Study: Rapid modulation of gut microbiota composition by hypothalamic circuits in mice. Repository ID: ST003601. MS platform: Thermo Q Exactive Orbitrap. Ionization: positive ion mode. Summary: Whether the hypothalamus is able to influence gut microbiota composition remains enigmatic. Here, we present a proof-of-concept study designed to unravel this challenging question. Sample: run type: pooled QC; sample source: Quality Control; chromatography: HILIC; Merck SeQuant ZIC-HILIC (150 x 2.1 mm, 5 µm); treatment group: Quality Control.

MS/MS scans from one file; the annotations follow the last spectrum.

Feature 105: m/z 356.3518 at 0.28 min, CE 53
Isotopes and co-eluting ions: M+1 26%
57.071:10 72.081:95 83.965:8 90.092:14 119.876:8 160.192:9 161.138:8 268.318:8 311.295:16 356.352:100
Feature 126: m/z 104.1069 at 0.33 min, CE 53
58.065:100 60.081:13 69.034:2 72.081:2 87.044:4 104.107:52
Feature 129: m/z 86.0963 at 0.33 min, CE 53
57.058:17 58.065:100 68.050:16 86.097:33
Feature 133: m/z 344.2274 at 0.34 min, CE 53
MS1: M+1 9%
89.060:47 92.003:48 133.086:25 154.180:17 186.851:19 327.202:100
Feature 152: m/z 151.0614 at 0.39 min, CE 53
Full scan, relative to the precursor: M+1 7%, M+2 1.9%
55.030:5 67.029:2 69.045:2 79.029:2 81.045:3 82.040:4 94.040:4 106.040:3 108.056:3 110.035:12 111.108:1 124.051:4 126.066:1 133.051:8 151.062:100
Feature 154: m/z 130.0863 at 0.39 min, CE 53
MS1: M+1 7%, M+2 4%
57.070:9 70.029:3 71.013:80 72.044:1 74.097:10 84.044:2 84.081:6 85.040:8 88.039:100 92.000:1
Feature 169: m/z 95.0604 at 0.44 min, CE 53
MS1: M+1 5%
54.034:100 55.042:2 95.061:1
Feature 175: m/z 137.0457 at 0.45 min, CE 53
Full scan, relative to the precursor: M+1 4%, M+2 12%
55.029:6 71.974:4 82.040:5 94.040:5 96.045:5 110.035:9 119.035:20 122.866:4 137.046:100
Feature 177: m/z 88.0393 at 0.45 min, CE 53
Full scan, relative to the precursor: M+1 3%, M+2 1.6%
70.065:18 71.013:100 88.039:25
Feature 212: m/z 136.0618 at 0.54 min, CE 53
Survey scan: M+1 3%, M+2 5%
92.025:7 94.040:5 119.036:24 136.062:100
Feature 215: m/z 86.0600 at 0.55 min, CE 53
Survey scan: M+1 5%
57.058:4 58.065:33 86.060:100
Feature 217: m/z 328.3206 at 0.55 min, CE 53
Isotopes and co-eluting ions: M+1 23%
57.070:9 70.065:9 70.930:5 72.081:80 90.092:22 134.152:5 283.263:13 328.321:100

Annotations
105 (356.3518): Likely formula C22H45NO2 ([M+H]+, ion C22H46NO2+). Likely class: Fatty Acyls.
Peaks:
  57.071: C4H9+
  72.081: C4H10N+
  90.092: C4H12NO+
  311.295: C20H39O2+
  356.352: C22H46NO2+ precursor
Chance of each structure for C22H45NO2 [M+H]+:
  2-(dimethylamino)ethyl octadecanoate, CCCCCCCCCCCCCCCCCC(=O)OCCN(C)C: 0.28
  1-(dimethylamino)ethyl octadecanoate, CCCCCCCCCCCCCCCCCC(=O)OC(C)N(C)C: 0.04
  not listed: 0.68
126 (104.1069): Ion formula C5H14NO+; adduct and structure open. Likely class: Organonitrogen compounds.
Peaks:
  58.065: C3H8N+
  60.081: C3H10N+
  104.107: C5H14NO+ precursor
129 (86.0963): Ion formula C5H12N+; adduct and structure open. May be an in-source fragment.
Peaks:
  58.065: C3H8N+
  86.097: C5H12N+ precursor
133 (344.2274): Best structure, with high confidence: heptaethylene glycol, OCCOCCOCCOCCOCCOCCOCCO (C14H30O8, [M+NH4]+). Likely class: Organooxygen compounds.
Peaks:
  89.060: C4H9O2+ (piece *CCOCCO)
  133.086: C6H13O3+ (piece *CCOCCOCCO)
  327.202: C14H31O8+
Chance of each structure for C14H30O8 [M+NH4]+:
  heptaethylene glycol, OCCOCCOCCOCCOCCOCCOCCO: 0.93
  not listed: 0.07
152 (151.0614): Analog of Hypoxanthine (O=c1[nH]cnc2[nH]cnc12); mass difference +14.0157, +CH2. (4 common, 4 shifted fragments) So [M+H]+ of C6H6N4O. Treat the relationship as a lead only.
Peaks:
  55.030: C2H3N2+
  67.029: C3H3N2+
  69.045: C3H5N2+
  79.029: C4H3N2+
  81.045: C4H5N2+
  82.040: C3H4N3+
  94.040: C4H4N3+
  106.040: C5H4N3+
  108.056: C5H6N3+
  110.035: C4H4N3O+
  124.051: C5H6N3O+
  133.051: C6H5N4+
  151.062: C6H7N4O+ precursor
154 (130.0863): Likely formula C6H11NO2 ([M+H]+, ion C6H12NO2+).
Peaks:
  57.070: C4H9+
  71.013: C3H3O2+
  74.097: C4H12N+
  84.081: C5H10N+
  88.039: C3H6NO2+
Chance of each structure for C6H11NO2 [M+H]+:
  CC(C)NC(=O)C=CO (in silico): 0.09
  3-propoxyprop-2-enamide, CCCOC=CC(N)=O: 0.03
  3-hydroxy-N-propylprop-2-enamide, CCCNC(=O)C=CO: 0.03
  not listed: 0.85
169 (95.0604): Ion formula C5H7N2+; adduct and structure open.
Peaks:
  54.034: C3H4N+
  95.061: C5H7N2+ precursor
175 (137.0457): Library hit: Hypoxanthine; C5H4N4O; [M+H]+; O=c1[nH]cnc2[nH]cnc12. Belongs to Organoheterocyclic compounds > Imidazopyrimidines.
Peaks:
  55.029: C2H3N2+
  82.040: C3H4N3+
  94.040: C4H4N3+
  110.035: C4H4N3O+
  119.035: C5H3N4+
  137.046: C5H5N4O+ precursor
177 (88.0393): Ion formula C3H6NO2+; adduct and structure open.
Peaks:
  71.013: C3H3O2+
  88.039: C3H6NO2+ precursor
212 (136.0618): Ion formula C5H6N5+; adduct and structure open.
Peaks:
  92.025: C4H2N3+
  94.040: C4H4N3+
  119.036: C5H3N4+
  136.062: C5H6N5+ precursor
215 (86.0600): Ion formula C4H8NO+; adduct and structure open.
Peaks:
  58.065: C3H8N+
  86.060: C4H8NO+ precursor
217 (328.3206): Likely formula C20H41NO2 ([M+H]+, ion C20H42NO2+). Likely class: Fatty Acyls.
Peaks:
  57.070: C4H9+
  70.065: C4H8N+
  72.081: C4H10N+
  90.092: C4H12NO+
  283.263: C18H35O2+
  328.321: C20H42NO2+ precursor
Chance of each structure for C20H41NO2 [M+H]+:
  2-(dimethylamino)ethyl hexadecanoate, CCCCCCCCCCCCCCCC(=O)OCCN(C)C: 0.16
  1-(dimethylamino)ethyl hexadecanoate, CCCCCCCCCCCCCCCC(=O)OC(C)N(C)C: 0.09
  not listed: 0.75
